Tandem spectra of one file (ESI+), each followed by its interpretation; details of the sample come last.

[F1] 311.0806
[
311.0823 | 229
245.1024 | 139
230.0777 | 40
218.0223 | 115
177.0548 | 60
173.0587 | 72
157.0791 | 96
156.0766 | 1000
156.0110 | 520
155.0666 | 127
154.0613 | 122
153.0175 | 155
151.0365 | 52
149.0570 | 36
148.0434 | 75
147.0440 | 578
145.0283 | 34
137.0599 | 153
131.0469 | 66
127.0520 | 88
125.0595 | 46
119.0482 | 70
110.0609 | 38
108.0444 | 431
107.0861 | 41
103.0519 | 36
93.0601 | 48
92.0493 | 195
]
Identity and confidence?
Level 3: C12H14N4O4S | [M+H]+ | Sulfadimethoxine or isomer | COc1cc(NS(=O)(=O)c2ccc(N)cc2)nc(OC)n1 Alternative with the same formula: Sulfadoxine (COc1ncnc(NS(=O)(=O)c2ccc(N)cc2)c1OC). RT 267 s.
Peak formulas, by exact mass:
  m/z 311.0823 C12H15N4O4S+ (precursor)
  m/z 245.1024 C12H13N4O2+
  m/z 218.0223 C6H8N3O4S+
  m/z 156.0766 C6H10N3O2+
  m/z 156.0110 C6H6NO2S+
  m/z 154.0613 C6H8N3O2+
  m/z 125.0595 C7H9O2+
  m/z 110.0609 C6H8NO+
  m/z 108.0444 C6H6NO+
  m/z 92.0493 C6H6N+

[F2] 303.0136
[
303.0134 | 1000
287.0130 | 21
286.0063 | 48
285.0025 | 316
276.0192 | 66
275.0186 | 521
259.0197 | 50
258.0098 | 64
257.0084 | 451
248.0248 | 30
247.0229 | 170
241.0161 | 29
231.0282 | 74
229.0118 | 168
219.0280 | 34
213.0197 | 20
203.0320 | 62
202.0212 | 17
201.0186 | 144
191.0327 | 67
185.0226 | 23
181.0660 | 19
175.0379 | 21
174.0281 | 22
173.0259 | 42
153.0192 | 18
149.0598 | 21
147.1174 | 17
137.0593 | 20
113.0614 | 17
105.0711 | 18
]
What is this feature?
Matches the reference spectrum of Ellagic acid. Formula C14H6O8, ion [M+H]+, structure O=c1oc2c(O)c(O)cc3c(=O)oc4c(O)c(O)cc1c4c23. RT 224 s.
Peak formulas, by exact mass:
  m/z 303.0134 C14H7O8+ (precursor)
  m/z 275.0186 C13H7O7+
  m/z 247.0229 C12H7O6+
  m/z 231.0282 C12H7O5+
  m/z 219.0280 C11H7O5+

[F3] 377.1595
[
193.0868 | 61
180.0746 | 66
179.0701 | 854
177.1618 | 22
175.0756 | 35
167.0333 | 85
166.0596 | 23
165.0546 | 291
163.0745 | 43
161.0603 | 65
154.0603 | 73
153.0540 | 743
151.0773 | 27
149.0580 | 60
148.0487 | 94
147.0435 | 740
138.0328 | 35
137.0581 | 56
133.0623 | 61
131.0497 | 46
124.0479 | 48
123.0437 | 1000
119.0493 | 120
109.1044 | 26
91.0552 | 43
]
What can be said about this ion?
Ion C20H25O7+, likely [M+H]+ of C20H24O7; structure open. Class: Diarylheptanoids. RT 236 s.
Peak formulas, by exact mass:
  m/z 179.0701 C10H11O3+
  m/z 167.0333 C8H7O4+
  m/z 165.0546 C9H9O3+
  m/z 163.0745 C10H11O2+
  m/z 161.0603 C10H9O2+
  m/z 153.0540 C8H9O3+
  m/z 147.0435 C9H7O2+
  m/z 131.0497 C9H7O+
  m/z 123.0437 C7H7O2+
  m/z 119.0493 C8H7O+
Chance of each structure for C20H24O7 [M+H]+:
  0.16 COc1cc(CCC(O)CC(=O)CCc2ccc(O)c(O)c2)cc(O)c1O (in silico)
  0.84 other

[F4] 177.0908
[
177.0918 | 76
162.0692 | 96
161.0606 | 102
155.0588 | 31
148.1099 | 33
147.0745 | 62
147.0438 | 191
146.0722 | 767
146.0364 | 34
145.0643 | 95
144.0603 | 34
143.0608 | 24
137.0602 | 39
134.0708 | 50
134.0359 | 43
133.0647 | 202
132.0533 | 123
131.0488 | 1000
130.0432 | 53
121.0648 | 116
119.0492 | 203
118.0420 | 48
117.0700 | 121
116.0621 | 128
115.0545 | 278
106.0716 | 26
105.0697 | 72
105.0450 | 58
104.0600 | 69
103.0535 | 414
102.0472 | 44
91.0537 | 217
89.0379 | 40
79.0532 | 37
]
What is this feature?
Composition C11H13O2+; not identified further. RT 244 s.
Peak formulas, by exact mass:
  m/z 177.0918 C11H13O2+ (precursor)
  m/z 147.0438 C9H7O2+
  m/z 146.0722 C10H10O+•
  m/z 145.0643 C10H9O+
  m/z 133.0647 C9H9O+
  m/z 131.0488 C9H7O+
  m/z 121.0648 C8H9O+
  m/z 119.0492 C8H7O+
  m/z 117.0700 C9H9+
  m/z 116.0621 C9H8+•
  m/z 115.0545 C9H7+
  m/z 105.0697 C8H9+
  m/z 103.0535 C8H7+
  m/z 91.0537 C7H7+

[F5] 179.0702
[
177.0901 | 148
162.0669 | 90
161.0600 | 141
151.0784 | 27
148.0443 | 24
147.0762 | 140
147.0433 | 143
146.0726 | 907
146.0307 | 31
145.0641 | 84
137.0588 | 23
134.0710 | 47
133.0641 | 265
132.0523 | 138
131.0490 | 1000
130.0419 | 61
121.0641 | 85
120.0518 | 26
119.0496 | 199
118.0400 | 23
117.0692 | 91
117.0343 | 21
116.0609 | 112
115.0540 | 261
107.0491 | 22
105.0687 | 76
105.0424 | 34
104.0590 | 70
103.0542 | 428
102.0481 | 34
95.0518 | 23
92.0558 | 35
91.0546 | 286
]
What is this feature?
Composition C10H11O3+; not identified further. RT 242 s.
Peak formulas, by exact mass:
  m/z 161.0600 C10H9O2+
  m/z 147.0433 C9H7O2+
  m/z 133.0641 C9H9O+
  m/z 131.0490 C9H7O+
  m/z 121.0641 C8H9O+
  m/z 119.0496 C8H7O+
  m/z 117.0692 C9H9+
  m/z 115.0540 C9H7+
  m/z 103.0542 C8H7+
  m/z 91.0546 C7H7+

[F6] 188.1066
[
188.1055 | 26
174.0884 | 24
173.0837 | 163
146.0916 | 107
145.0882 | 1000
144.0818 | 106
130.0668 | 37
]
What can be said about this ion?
Ion C12H14NO+, likely [M+H]+ of C12H13NO; structure open. RT 271 s.
Peak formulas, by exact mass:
  m/z 188.1055 C12H14NO+ (precursor)
  m/z 173.0837 C11H11NO+•
  m/z 145.0882 C10H11N+•

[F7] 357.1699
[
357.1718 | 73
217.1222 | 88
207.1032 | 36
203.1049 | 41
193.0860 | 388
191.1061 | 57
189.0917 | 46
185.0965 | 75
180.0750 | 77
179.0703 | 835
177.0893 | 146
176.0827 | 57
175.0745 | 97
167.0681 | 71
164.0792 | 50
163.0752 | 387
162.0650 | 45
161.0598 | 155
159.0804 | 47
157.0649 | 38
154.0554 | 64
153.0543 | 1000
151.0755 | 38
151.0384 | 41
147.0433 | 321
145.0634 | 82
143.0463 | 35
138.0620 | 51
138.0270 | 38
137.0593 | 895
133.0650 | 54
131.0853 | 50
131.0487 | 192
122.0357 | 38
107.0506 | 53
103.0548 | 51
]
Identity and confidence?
Composition C21H25O5+; not identified further. RT 254 s.
Peak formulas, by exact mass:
  m/z 357.1718 C21H25O5+ (precursor)
  m/z 217.1222 C14H17O2+
  m/z 193.0860 C11H13O3+
  m/z 191.1061 C12H15O2+
  m/z 189.0917 C12H13O2+
  m/z 185.0965 C13H13O+
  m/z 179.0703 C10H11O3+
  m/z 175.0745 C11H11O2+
  m/z 163.0752 C10H11O2+
  m/z 161.0598 C10H9O2+
  m/z 159.0804 C11H11O+
  m/z 153.0543 C8H9O3+
  m/z 151.0384 C8H7O3+
  m/z 147.0433 C9H7O2+
  m/z 133.0650 C9H9O+
  m/z 131.0853 C10H11+
  m/z 131.0487 C9H7O+
  m/z 103.0548 C8H7+

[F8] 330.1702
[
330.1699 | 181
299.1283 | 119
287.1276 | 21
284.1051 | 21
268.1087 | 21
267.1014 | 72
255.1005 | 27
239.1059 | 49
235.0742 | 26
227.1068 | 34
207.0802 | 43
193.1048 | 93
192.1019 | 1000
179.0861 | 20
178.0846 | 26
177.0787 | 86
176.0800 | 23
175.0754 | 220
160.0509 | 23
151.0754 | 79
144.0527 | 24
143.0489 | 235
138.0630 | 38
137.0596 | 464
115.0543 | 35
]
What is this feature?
Putatively Reticuline (C19H23NO4, [M+H]+): COc1ccc(CC2c3cc(O)c(OC)cc3CCN2C)cc1O. RT 204 s.
Peak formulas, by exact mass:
  m/z 330.1699 C19H24NO4+ (precursor)
  m/z 299.1283 C18H19O4+
  m/z 287.1276 C17H19O4+
  m/z 267.1014 C17H15O3+
  m/z 255.1005 C16H15O3+
  m/z 239.1059 C16H15O2+
  m/z 235.0742 C16H11O2+
  m/z 227.1068 C15H15O2+
  m/z 192.1019 C11H14NO2+ from *C1c2cc(O)c(OC)cc2CCN1C
  m/z 175.0754 C11H11O2+
  m/z 151.0754 C9H11O2+
  m/z 143.0489 C10H7O+
  m/z 115.0543 C9H7+

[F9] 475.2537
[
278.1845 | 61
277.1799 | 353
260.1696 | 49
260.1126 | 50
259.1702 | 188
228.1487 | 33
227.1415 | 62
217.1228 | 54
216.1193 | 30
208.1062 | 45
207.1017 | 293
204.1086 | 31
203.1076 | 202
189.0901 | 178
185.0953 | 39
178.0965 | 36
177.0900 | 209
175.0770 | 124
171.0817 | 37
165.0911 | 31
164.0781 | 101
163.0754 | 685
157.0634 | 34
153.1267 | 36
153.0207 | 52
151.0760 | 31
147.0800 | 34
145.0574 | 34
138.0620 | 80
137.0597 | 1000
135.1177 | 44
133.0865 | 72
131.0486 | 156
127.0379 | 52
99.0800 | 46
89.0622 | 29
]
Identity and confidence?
Ion C23H39O10+, likely [M+H]+ of C23H38O10; structure open. RT 216 s.
Peak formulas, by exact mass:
  m/z 277.1799 C17H25O3+
  m/z 217.1228 C14H17O2+
  m/z 207.1017 C12H15O3+
  m/z 189.0901 C12H13O2+
  m/z 177.0900 C11H13O2+
  m/z 163.0754 C10H11O2+
  m/z 135.1177 C10H15+
  m/z 133.0865 C6H13O3+
  m/z 131.0486 C9H7O+
  m/z 127.0379 C6H7O3+
  m/z 99.0800 C6H11O+

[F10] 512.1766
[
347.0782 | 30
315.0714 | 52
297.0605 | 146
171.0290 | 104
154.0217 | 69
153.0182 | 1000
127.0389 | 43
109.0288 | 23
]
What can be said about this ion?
Ion C23H30NO12+, likely [M+NH4]+ of C23H26O12; structure open. RT 249 s.
Peak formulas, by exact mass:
  m/z 315.0714 C13H15O9+
  m/z 297.0605 C13H13O8+
  m/z 171.0290 C7H7O5+
  m/z 153.0182 C7H5O4+
  m/z 127.0389 C6H7O3+
Chance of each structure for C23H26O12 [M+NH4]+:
  0.12 pimentol, C=CCc1cc(OC)c(O)c(OC2OC(COC(=O)c3cc(O)c(O)c(O)c3)C(O)C(O)C2O)c1
  0.05 COC(=O)CCc1ccc(OC2OC(COC(=O)c3cc(O)c(O)c(O)c3)C(O)C(O)C2O)cc1
  0.83 other

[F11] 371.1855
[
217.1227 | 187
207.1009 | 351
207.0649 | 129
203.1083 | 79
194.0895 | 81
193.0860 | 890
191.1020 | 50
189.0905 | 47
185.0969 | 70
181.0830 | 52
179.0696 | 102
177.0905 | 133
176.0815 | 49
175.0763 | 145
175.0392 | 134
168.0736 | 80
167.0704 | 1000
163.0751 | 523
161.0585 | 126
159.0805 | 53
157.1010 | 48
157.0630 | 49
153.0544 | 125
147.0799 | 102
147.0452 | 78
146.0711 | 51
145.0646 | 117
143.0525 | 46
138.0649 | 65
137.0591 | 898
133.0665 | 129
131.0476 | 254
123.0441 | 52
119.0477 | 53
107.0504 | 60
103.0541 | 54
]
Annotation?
Composition C22H27O5+; not identified further. Possibly formed in the source. RT 273 s.
Peak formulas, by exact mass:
  m/z 217.1227 C14H17O2+
  m/z 207.1009 C12H15O3+
  m/z 207.0649 C11H11O4+
  m/z 193.0860 C11H13O3+
  m/z 189.0905 C12H13O2+
  m/z 185.0969 C13H13O+
  m/z 179.0696 C10H11O3+
  m/z 177.0905 C11H13O2+
  m/z 175.0392 C10H7O3+
  m/z 167.0704 C9H11O3+
  m/z 163.0751 C10H11O2+
  m/z 159.0805 C11H11O+
  m/z 157.1010 C12H13+
  m/z 153.0544 C8H9O3+
  m/z 147.0799 C10H11O+
  m/z 145.0646 C10H9O+
  m/z 123.0441 C7H7O2+
  m/z 103.0541 C8H7+

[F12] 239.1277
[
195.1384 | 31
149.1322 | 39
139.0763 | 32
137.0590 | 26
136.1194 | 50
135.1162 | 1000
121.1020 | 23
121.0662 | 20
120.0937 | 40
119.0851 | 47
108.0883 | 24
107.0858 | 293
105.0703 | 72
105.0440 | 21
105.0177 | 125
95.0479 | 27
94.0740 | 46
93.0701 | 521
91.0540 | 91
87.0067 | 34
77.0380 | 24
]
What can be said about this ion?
Ion C13H19O4+, likely [M+H]+ of C13H18O4; structure open. RT 221 s.
Peak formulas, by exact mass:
  m/z 135.1162 C10H15+
  m/z 119.0851 C9H11+
  m/z 107.0858 C8H11+
  m/z 105.0703 C8H9+
  m/z 105.0177 C3H5O4+
  m/z 93.0701 C7H9+
  m/z 91.0540 C7H7+

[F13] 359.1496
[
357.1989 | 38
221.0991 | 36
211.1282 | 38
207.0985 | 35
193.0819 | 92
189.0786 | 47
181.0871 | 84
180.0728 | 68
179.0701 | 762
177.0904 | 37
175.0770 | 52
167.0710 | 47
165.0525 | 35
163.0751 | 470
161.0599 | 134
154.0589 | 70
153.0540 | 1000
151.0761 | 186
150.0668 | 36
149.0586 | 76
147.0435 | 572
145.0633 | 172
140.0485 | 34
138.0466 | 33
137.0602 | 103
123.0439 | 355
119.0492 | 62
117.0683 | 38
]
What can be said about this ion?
Composition C20H23O6+; not identified further. RT 236 s.
Peak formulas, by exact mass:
  m/z 179.0701 C10H11O3+
  m/z 167.0710 C9H11O3+
  m/z 163.0751 C10H11O2+
  m/z 161.0599 C10H9O2+
  m/z 153.0540 C8H9O3+
  m/z 151.0761 C9H11O2+
  m/z 147.0435 C9H7O2+
  m/z 123.0439 C7H7O2+
  m/z 119.0492 C8H7O+

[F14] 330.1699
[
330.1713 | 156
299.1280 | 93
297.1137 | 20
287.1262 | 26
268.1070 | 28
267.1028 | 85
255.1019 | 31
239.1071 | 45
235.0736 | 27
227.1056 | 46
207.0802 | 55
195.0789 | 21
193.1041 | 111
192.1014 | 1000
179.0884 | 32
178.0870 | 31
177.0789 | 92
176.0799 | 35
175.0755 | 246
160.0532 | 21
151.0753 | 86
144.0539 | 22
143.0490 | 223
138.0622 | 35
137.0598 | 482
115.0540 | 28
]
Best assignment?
Level 2: Reticuline | C19H23NO4 | [M+H]+ | COc1ccc(CC2c3cc(O)c(OC)cc3CCN2C)cc1O. RT 206 s.
Peak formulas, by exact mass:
  m/z 330.1713 C19H24NO4+ (precursor)
  m/z 299.1280 C18H19O4+
  m/z 255.1019 C16H15O3+
  m/z 239.1071 C16H15O2+
  m/z 227.1056 C15H15O2+
  m/z 192.1014 C11H14NO2+ from *C1c2cc(O)c(OC)cc2CCN1C
  m/z 178.0870 C10H12NO2+
  m/z 175.0755 C11H11O2+
  m/z 151.0753 C9H11O2+
  m/z 143.0490 C10H7O+
  m/z 115.0540 C9H7+

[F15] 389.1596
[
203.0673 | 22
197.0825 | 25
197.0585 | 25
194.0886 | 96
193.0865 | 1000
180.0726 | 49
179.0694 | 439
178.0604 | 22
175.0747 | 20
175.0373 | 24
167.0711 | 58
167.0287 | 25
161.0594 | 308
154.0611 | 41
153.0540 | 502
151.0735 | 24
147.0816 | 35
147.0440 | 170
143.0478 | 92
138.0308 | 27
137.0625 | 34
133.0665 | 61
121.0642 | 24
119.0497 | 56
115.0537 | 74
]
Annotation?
Composition C21H25O7+; not identified further. RT 237 s.
Peak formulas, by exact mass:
  m/z 193.0865 C11H13O3+
  m/z 179.0694 C10H11O3+
  m/z 167.0711 C9H11O3+
  m/z 161.0594 C10H9O2+
  m/z 153.0540 C8H9O3+
  m/z 147.0440 C9H7O2+
  m/z 119.0497 C8H7O+
  m/z 115.0537 C9H7+

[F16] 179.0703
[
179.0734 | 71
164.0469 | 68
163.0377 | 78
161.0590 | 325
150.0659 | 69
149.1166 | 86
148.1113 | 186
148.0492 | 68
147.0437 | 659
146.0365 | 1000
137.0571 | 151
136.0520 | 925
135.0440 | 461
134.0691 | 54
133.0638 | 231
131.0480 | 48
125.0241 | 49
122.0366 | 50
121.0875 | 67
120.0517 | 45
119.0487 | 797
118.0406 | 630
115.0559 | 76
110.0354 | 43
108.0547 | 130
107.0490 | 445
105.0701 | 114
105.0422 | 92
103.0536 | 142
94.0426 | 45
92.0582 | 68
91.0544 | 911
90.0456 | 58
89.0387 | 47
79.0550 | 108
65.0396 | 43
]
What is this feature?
Composition C10H11O3+; not identified further. RT 229 s.
Peak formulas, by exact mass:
  m/z 161.0590 C10H9O2+
  m/z 147.0437 C9H7O2+
  m/z 146.0365 C9H6O2+•
  m/z 136.0520 C8H8O2+•
  m/z 135.0440 C8H7O2+
  m/z 133.0638 C9H9O+
  m/z 125.0241 C6H5O3+
  m/z 119.0487 C8H7O+
  m/z 118.0406 C8H6O+•
  m/z 107.0490 C7H7O+
  m/z 105.0701 C8H9+
  m/z 103.0536 C8H7+
  m/z 91.0544 C7H7+
  m/z 89.0387 C7H5+
  m/z 79.0550 C6H7+

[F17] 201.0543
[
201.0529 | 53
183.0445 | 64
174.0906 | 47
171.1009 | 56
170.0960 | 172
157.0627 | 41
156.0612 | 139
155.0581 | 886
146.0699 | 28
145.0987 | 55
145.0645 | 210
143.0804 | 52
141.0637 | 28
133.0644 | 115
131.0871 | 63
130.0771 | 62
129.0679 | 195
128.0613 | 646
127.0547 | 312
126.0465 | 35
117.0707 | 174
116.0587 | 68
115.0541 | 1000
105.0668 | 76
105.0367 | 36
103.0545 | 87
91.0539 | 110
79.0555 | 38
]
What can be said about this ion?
Composition C12H9O3+; not identified further. RT 263 s.
Peak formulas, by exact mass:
  m/z 201.0529 C12H9O3+ (precursor)
  m/z 183.0445 C12H7O2+
  m/z 145.0645 C10H9O+
  m/z 128.0613 C10H8+•
  m/z 127.0547 C10H7+
  m/z 117.0707 C9H9+
  m/z 115.0541 C9H7+
  m/z 103.0545 C8H7+

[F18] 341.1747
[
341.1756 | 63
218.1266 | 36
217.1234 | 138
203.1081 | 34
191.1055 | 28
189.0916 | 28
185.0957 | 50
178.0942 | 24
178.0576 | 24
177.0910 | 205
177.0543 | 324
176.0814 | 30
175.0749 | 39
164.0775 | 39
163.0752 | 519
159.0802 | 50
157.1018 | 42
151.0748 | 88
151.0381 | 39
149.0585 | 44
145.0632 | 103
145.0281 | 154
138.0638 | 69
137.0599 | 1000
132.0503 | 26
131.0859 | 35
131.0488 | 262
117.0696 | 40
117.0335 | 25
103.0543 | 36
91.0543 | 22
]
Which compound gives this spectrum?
Composition C21H25O4+; not identified further. RT 277 s.
Peak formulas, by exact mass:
  m/z 341.1756 C21H25O4+ (precursor)
  m/z 185.0957 C13H13O+
  m/z 177.0910 C11H13O2+
  m/z 177.0543 C10H9O3+
  m/z 163.0752 C10H11O2+
  m/z 159.0802 C11H11O+
  m/z 157.1018 C12H13+
  m/z 151.0748 C9H11O2+
  m/z 145.0281 C9H5O2+
  m/z 131.0488 C9H7O+
  m/z 117.0696 C9H9+
Chance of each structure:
  0.13 COc1cc(CCC=CC(O)CCc2ccc(O)c(OC)c2)ccc1O as [M+H-H2O]+
  0.08 Octahydrocurcumin, COc1cc(CCC(O)CC(O)CCc2ccc(O)c(OC)c2)ccc1O as [M+H-2H2O]+
  0.03 COc1cc(C=CCCCC=Cc2ccc(O)c(OC)c2)ccc1O as [M+H]+
  0.76 other

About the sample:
Source given for the study: food metagenome
Instrument: maXis
Sample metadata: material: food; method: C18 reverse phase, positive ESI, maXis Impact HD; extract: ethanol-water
Data set: GFOP - Food - Plate1-26;28
Repository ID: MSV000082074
